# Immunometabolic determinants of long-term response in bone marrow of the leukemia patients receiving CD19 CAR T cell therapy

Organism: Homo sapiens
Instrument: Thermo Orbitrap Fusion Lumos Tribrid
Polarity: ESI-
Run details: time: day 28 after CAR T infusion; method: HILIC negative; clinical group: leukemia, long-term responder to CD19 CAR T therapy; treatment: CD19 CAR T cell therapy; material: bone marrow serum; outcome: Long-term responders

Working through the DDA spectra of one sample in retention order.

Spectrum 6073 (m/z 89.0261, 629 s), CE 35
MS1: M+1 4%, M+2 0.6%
41.0029|26 <C2HO->
43.0185|100 <C2H3O->
89.0240|49 <C3H5O3- (precursor)>
Which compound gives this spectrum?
Composition C3H5O3-; not identified further. (p = 0.92)

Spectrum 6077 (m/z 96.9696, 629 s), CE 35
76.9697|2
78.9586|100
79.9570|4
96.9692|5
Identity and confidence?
Not annotated.

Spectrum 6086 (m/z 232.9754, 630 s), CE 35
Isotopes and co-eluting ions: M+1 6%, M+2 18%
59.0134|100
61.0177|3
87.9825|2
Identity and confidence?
Unknown.

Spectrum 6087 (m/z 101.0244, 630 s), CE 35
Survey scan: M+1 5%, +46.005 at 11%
41.0028|33 <C2HO->
55.0186|13 <C3H3O->
57.0342|92 <C3H5O->
59.0134|100 <C2H3O2->
60.0168|32
73.0291|25 <C3H5O2->
101.0239|14 <C4H5O3- (precursor)>
What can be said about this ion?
Composition C4H5O3-; not identified further. (p = 1.00)

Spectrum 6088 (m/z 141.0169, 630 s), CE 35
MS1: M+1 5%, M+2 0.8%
41.9982|2
47.0516|2
59.0134|100 <C2H3O2->
60.0168|90
64.9792|3
129.8568|3
Annotation?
Composition C4H6NaO4-; not identified further. This ion alone may not settle the call. (p = 0.90)
